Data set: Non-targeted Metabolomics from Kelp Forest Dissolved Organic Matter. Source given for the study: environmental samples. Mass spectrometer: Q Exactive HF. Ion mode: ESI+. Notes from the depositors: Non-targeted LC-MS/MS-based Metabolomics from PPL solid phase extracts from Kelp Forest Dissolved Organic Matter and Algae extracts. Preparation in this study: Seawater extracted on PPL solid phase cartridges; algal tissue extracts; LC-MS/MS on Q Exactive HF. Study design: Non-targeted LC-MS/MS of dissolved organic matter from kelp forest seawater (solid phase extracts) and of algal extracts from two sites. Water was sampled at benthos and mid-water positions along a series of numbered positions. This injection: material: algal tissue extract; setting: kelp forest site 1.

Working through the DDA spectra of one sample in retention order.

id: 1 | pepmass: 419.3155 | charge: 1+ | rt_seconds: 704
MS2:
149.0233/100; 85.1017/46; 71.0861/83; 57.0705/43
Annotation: The ion is C26H43O4+. Class: Benzene and substituted derivatives.
Annotated peaks: m/z 149.0233 C8H5O3+; m/z 85.1017 C6H13+; m/z 71.0861 C5H11+; m/z 57.0705 C4H9+

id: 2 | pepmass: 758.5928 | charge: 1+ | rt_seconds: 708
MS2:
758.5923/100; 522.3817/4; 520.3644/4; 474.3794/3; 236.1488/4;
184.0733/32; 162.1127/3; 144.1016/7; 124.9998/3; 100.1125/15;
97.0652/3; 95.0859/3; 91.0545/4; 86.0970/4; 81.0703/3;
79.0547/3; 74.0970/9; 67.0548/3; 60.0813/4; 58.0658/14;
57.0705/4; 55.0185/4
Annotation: Lipid: DGTS 36:5 (C46H79NO7, [M+H]+).
Annotated peaks: m/z 758.5923 C46H80NO7+ (precursor); m/z 522.3817 C30H52NO6+; m/z 520.3644 C30H50NO6+; m/z 474.3794 C26H52NO6+; m/z 162.1127 C7H16NO3+; m/z 144.1016 C7H14NO2+; m/z 100.1125 C6H14N+; m/z 97.0652 C6H9O+; m/z 95.0859 C7H11+; m/z 91.0545 C7H7+; m/z 81.0703 C6H9+; m/z 79.0547 C6H7+; m/z 74.0970 C4H12N+; m/z 67.0548 C5H7+; m/z 58.0658 C3H8N+; m/z 57.0705 C4H9+; m/z 55.0185 C3H3O+

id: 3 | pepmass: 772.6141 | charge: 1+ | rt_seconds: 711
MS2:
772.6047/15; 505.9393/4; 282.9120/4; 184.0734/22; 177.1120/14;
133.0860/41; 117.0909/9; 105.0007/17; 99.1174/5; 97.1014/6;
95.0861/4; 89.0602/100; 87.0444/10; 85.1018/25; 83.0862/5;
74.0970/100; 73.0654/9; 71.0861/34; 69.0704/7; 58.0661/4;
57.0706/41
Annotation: The ion is C40H86NO12+.
Annotated peaks: m/z 184.0734 C9H12O4+•; m/z 177.1120 C8H17O4+; m/z 133.0860 C6H13O3+; m/z 117.0909 C6H13O2+; m/z 99.1174 C7H15+; m/z 97.1014 C7H13+; m/z 89.0602 C4H9O2+; m/z 87.0444 C4H7O2+; m/z 85.1018 C6H13+; m/z 83.0862 C6H11+; m/z 73.0654 C4H9O+; m/z 71.0861 C5H11+; m/z 69.0704 C5H9+; m/z 57.0706 C4H9+

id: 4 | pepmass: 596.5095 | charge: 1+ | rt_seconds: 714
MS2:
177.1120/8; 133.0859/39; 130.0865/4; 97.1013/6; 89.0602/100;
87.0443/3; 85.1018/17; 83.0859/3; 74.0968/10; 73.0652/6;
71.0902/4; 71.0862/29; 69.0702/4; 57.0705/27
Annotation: Ion C32H70NO8+, likely [M+NH4]+ of C32H66O8; structure open. Class: Organooxygen compounds.
Chance of each structure for C32H66O8 [M+NH4]+: 0.51 CCCCCCCCCCCCCCCCCCOCCOCCOCCOCCOCCOCCOCCO; 0.49 none of these
Annotated peaks: m/z 97.1013 C7H13+; m/z 85.1018 C6H13+; m/z 73.0652 C4H9O+; m/z 71.0862 C5H11+; m/z 69.0702 C5H9+; m/z 57.0705 C4H9+

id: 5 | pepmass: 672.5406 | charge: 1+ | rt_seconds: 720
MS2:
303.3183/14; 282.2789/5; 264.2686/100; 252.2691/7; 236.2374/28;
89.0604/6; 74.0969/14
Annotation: [M+H]+ of HexCer 18:1;O2/14:0, C38H73NO8 (rule-based lipid annotation). Double-bond positions are not determined.
Annotated peaks: m/z 264.2686 C18H34N+; m/z 252.2691 C17H34N+; m/z 236.2374 C16H30N+; m/z 74.0969 C4H12N+

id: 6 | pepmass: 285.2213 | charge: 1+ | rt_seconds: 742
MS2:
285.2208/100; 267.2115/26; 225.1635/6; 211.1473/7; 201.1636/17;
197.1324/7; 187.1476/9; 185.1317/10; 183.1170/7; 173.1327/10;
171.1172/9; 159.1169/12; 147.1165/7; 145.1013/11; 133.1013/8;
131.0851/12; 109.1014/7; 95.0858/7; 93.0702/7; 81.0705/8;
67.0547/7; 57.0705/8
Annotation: The ion is C20H29O+.
Annotated peaks: m/z 285.2208 C20H29O+ (precursor); m/z 267.2115 C20H27+ (loss of H2O); m/z 201.1636 C15H21+ (loss of C5H8O); m/z 197.1324 C15H17+ (loss of C5H12O); m/z 183.1170 C14H15+ (loss of C6H14O); m/z 173.1327 C13H17+ (loss of C7H12O); m/z 171.1172 C13H15+ (loss of C7H14O); m/z 159.1169 C12H15+ (loss of C8H14O); m/z 147.1165 C11H15+ (loss of C9H14O); m/z 145.1013 C11H13+ (loss of C9H16O); m/z 133.1013 C10H13+ (loss of C10H16O); m/z 131.0851 C10H11+ (loss of C10H18O); m/z 109.1014 C8H13+ (loss of C12H16O); m/z 95.0858 C7H11+ (loss of C13H18O); m/z 93.0702 C7H9+ (loss of C13H20O); m/z 81.0705 C6H9+; m/z 67.0547 C5H7+; m/z 57.0705 C4H9+

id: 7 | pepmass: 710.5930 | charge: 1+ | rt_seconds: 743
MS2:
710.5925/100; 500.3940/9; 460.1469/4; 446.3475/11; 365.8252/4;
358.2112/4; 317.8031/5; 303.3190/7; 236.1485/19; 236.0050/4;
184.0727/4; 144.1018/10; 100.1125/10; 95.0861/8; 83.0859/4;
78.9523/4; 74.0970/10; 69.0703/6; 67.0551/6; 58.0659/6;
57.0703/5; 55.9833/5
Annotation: Lipid: DGTS 32:1 (C42H79NO7, [M+H]+).
Annotated peaks: m/z 710.5925 C42H80NO7+ (precursor); m/z 144.1018 C7H14NO2+; m/z 100.1125 C6H14N+; m/z 95.0861 C7H11+; m/z 83.0859 C6H11+; m/z 74.0970 C4H12N+; m/z 69.0703 C5H9+; m/z 67.0551 C5H7+; m/z 58.0659 C3H8N+; m/z 57.0703 C4H9+

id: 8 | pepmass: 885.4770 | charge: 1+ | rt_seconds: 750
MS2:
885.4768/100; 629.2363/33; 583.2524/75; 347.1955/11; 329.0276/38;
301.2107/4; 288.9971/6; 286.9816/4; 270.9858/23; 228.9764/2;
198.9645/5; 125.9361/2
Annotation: Unassigned.
